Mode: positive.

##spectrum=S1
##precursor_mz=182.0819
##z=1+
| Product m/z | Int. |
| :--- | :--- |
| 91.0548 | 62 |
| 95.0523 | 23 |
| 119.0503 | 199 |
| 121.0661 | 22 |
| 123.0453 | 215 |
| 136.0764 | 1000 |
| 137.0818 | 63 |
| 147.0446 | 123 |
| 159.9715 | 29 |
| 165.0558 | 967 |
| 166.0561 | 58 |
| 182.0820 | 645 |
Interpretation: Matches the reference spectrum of Tyrosine. Formula C9H11NO3, ion [M+H]+, structure OC(=O)C(N)Cc1ccc(O)cc1. Compound class: Carboxylic acids and derivatives. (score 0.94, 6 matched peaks). It comes off at 61 s.
Peak formulas, by exact mass: 91.0548 = C7H7+; 119.0503 = C8H7O+; 123.0453 = C7H7O2+; 136.0764 = C8H10NO+; 147.0446 = C9H7O2+; 165.0558 = C9H9O3+; 182.0820 = precursor

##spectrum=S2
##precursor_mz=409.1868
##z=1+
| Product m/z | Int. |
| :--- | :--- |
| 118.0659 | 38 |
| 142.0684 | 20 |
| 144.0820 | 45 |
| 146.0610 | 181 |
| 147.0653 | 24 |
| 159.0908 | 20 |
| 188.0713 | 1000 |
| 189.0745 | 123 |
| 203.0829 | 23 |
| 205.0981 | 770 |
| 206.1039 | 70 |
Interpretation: The ion is C22H25N4O4+. Likely class: Indoles and derivatives. It comes off at 256 s.
Peak formulas, by exact mass: 144.0820 = C10H10N+; 146.0610 = C9H8NO+; 188.0713 = C11H10NO2+; 205.0981 = C11H13N2O2+

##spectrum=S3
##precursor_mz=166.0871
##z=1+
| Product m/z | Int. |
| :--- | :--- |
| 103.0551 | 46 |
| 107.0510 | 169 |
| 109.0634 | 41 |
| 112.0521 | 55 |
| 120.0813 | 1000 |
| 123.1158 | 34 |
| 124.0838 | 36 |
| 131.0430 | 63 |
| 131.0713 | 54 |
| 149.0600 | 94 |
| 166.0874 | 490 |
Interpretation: The ion is C9H12NO2+. It comes off at 219 s.
Ranked candidates: Cinnamic acid, O=C(O)C=Cc1ccccc1 as [M+NH4]+ (30%); Phenylalanine, NC(Cc1ccccc1)C(=O)O as [M+H]+ (7%); other (63%)
Peak formulas, by exact mass: 103.0551 = C8H7+; 120.0813 = C8H10N+; 149.0600 = C9H9O2+; 166.0874 = precursor

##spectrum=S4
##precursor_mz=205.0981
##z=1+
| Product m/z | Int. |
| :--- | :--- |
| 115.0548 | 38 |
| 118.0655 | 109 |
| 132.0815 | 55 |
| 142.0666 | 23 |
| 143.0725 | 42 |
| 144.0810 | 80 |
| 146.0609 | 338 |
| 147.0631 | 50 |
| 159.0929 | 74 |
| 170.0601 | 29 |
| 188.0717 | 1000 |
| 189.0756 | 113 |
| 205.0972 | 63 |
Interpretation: Tryptophan, C11H12N2O2, [M+H]+, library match (level 2). SMILES NC(Cc1c[nH]c2ccccc12)C(=O)O Could also be O=C(O)CNCc1c[nH]c2ccccc12. (Indoles and derivatives). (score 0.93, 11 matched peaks). It comes off at 175 s.
Peak formulas, by exact mass: 115.0548 = C9H7+; 118.0655 = C8H8N+; 132.0815 = C9H10N+; 142.0666 = C10H8N+; 144.0810 = C10H10N+; 146.0609 = C9H8NO+; 159.0929 = C10H11N2+; 170.0601 = C11H8NO+; 188.0717 = C11H10NO2+; 205.0972 = precursor

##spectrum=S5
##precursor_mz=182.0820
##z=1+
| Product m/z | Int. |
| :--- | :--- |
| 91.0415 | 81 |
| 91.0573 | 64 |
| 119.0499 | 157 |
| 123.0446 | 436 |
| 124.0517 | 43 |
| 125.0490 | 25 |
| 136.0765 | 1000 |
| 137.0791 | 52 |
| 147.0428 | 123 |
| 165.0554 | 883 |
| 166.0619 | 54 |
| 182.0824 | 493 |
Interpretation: Level 2: Tyrosine | C9H11NO3 | [M+H]+ | OC(=O)C(N)Cc1ccc(O)cc1. (Carboxylic acids and derivatives). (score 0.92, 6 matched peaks). It comes off at 25 s.
Peak formulas, by exact mass: 119.0499 = C8H7O+; 123.0446 = C7H7O2+; 136.0765 = C8H10NO+; 165.0554 = C9H9O3+; 182.0824 = precursor

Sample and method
Sample origin: Mus musculus
Mass spectrometer: maXis 4G
Preparation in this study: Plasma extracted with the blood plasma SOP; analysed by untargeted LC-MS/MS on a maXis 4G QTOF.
Run details: group: germ-free mouse
Study: Nobel twin study blood plasma
Repository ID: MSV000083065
